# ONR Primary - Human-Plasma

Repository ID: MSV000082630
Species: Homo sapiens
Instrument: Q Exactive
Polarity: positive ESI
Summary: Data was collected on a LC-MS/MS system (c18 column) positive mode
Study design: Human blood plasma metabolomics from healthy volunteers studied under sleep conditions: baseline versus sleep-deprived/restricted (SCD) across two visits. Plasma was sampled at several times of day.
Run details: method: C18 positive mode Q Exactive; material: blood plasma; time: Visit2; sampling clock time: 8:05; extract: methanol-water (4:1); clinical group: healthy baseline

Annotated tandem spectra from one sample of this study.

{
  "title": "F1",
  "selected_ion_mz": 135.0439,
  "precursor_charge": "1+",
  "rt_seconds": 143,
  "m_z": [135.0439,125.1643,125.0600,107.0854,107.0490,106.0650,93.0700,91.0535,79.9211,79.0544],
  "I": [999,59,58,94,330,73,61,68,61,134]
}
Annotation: The ion is C8H7O2+.
Fragment ions: m/z 79.0544 C6H7+; m/z 91.0535 C7H7+; m/z 107.0490 C7H7O+; m/z 135.0439 C8H7O2+ (precursor)

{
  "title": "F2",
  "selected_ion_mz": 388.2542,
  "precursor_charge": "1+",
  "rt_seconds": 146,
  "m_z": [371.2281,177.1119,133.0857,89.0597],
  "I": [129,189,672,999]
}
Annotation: Octaethylene glycol, OCCOCCOCCOCCOCCOCCOCCOCCO; C16H34O9, [M+NH4]+. No standard was run. Class: Organooxygen compounds.
Candidates for C16H34O9 [M+NH4]+, with the chance of each: Octaethylene glycol, OCCOCCOCCOCCOCCOCCOCCOCCO 0.91; other 0.09
Fragment ions: m/z 89.0597 C4H9O2+; m/z 133.0857 C6H13O3+; m/z 177.1119 C8H17O4+; m/z 371.2281 C16H35O9+

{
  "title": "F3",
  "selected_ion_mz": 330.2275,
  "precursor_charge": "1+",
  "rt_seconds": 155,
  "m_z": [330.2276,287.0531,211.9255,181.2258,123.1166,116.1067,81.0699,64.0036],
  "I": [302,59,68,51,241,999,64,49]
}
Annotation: Ion C17H32NO5+, likely [M+H]+ of C17H31NO5; structure open. Class: Fatty Acyls.
Candidates for C17H31NO5 [M+H]+, with the chance of each: COCCN1C(C)(C)CC(OC(=O)CCCC(=O)O)CC1(C)C (in silico) 0.09; COCCN1C(C)(C)CC(OC(=O)CCC(=O)OC)CC1(C)C (in silico) 0.06; other 0.85
Fragment ions: m/z 81.0699 C6H9+; m/z 116.1067 C6H14NO+; m/z 123.1166 C9H15+; m/z 330.2276 C17H32NO5+ (precursor)

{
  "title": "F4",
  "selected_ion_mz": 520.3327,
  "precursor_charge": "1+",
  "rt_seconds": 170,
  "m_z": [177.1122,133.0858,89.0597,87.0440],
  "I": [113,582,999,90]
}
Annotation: [M+NH4]+ of undecaethylene glycol (C22H46O12); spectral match. OCCOCCOCCOCCOCCOCCOCCOCCOCCOCCOCCO. Compound class: Organic oxygen compounds / Organooxygen compounds.
Fragment ions: m/z 87.0440 C4H7O2+; m/z 89.0597 C4H9O2+; m/z 133.0858 C6H13O3+; m/z 177.1122 C8H17O4+

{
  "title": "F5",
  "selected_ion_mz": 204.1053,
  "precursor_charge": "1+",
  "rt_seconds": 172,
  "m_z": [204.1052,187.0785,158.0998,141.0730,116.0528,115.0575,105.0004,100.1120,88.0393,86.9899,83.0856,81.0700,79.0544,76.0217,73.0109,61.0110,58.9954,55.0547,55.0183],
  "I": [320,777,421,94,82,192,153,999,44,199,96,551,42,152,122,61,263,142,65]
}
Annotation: The ion is C9H18NO2S+. Class: Carboxylic acids and derivatives.
Fragment ions: m/z 55.0183 C3H3O+; m/z 55.0547 C4H7+; m/z 58.9954 C2H3S+; m/z 61.0110 C2H5S+; m/z 73.0109 C3H5S+; m/z 76.0217 C2H6NS+; m/z 79.0544 C6H7+; m/z 81.0700 C6H9+; m/z 83.0856 C6H11+; m/z 86.9899 C3H3OS+; m/z 88.0393 C3H6NO2+; m/z 100.1120 C6H14N+; m/z 105.0004 C3H5O2S+; m/z 115.0575 C6H11S+; m/z 116.0528 C5H10NS+; m/z 141.0730 C8H13S+; m/z 158.0998 C8H16NS+; m/z 187.0785 C9H15O2S+; m/z 204.1052 C9H18NO2S+ (precursor)
